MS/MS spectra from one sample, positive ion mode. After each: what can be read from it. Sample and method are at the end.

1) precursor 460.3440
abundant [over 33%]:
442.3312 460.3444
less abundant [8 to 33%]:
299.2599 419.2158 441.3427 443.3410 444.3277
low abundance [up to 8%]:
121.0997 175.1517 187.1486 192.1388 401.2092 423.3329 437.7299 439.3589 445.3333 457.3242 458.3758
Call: The ion is C28H46NO4+. Eluted at 422 s.
Fragment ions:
187.1486 = C14H19+
192.1388 = C12H18NO+
299.2599 = C21H33N+•
442.3312 = C28H44NO3+ (loss of H2O)
443.3410 = C28H45NO3+•
460.3444 = precursor

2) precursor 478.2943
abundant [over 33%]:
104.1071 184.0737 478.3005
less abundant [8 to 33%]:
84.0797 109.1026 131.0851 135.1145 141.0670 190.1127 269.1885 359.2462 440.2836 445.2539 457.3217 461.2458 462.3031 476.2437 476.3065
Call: [M+H]+ of LPC 15:2, C23H44NO7P (rule-based lipid annotation). Double-bond position and branching are not determined. Eluted at 278 s.
Fragment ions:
104.1071 = C5H14NO+
131.0851 = C10H11+
141.0670 = C4H14O3P+
184.0737 = C5H15NO4P+
269.1885 = C12H30O4P+
359.2462 = C22H33NO3+•

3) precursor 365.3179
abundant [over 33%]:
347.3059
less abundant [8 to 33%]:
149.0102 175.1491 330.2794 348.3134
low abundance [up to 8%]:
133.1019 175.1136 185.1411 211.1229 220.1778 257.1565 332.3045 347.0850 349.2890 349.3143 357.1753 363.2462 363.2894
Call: The ion is C22H41N2O2+. Eluted at 338 s.
Fragment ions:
133.1019 = C10H13+
175.1491 = C13H19+
330.2794 = C22H36NO+ (loss of H2O + NH3)
347.3059 = C22H39N2O+ (loss of H2O)
348.3134 = C22H40N2O+•

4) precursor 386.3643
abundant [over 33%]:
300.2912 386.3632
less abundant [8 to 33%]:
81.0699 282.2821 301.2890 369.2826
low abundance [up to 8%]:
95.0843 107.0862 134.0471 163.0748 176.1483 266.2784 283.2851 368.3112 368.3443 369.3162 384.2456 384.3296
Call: The ion is C23H48NO3+. Eluted at 503 s.
Fragment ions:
81.0699 = C6H9+
107.0862 = C8H11+
300.2912 = C18H38NO2+ (loss of C5H10O)
301.2890 = C22H37+ (loss of CH11NO3)
386.3632 = precursor

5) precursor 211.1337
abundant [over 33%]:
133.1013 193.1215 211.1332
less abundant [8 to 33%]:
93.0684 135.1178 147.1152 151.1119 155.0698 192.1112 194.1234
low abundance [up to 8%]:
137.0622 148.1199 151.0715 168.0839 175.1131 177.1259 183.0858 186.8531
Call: The ion is C12H19O3+. Eluted at 162 s.
Possible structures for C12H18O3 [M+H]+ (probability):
Jasmonic acid, CCC=CCC1C(=O)CCC1CC(=O)O, p=35%
something else, p=65%
Fragment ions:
133.1013 = C10H13+ (loss of C2H6O3)
135.1178 = C10H15+ (loss of C2H4O3)
151.1119 = C10H15O+ (loss of C2H4O2)
155.0698 = C8H11O3+ (loss of C4H8)
193.1215 = C12H17O2+ (loss of H2O)
211.1332 = precursor

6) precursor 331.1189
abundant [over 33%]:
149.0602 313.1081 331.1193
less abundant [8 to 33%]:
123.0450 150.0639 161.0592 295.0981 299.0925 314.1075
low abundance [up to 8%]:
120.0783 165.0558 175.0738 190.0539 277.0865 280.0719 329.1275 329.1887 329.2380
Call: Ion C18H19O6+, likely [M+H]+ of C18H18O6; structure open. Class: Furanoid lignans. Eluted at 175 s.
Possible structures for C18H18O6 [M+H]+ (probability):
3,4-bis[(3,4-dihydroxyphenyl)methyl]oxolan-2-one, O=C1OCC(Cc2ccc(O)c(O)c2)C1Cc1ccc(O)c(O)c1, p=13%
O=C1OCC(Cc2cc(O)cc(O)c2)C1Cc1cc(O)cc(O)c1 (in silico), p=6%
something else, p=81%
Fragment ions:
123.0450 = C7H7O2+
149.0602 = C9H9O2+
161.0592 = C10H9O2+
277.0865 = C18H13O3+ (loss of 3 H2O)
295.0981 = C18H15O4+ (loss of 2 H2O)
299.0925 = C17H15O5+ (loss of CH4O)
313.1081 = C18H17O5+ (loss of H2O)
331.1193 = precursor

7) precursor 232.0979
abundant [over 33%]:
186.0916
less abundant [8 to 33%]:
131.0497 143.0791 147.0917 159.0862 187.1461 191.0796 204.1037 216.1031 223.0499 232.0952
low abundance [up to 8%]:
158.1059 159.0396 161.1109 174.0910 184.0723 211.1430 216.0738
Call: The ion is C13H14NO3+. Eluted at 172 s.
Fragment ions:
131.0497 = C9H7O+
174.0910 = C11H12NO+ (loss of C2H2O2)
186.0916 = C12H12NO+ (loss of CH2O2)
232.0952 = precursor

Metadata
Sample origin: Mus musculus
Mass spectrometer: maXis
Study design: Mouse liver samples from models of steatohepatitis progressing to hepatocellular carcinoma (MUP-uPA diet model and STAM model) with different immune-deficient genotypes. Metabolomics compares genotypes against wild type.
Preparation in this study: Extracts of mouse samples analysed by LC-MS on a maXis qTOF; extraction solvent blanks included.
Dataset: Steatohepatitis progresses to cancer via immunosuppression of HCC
Keywords: HCC, NAFLD, NASH
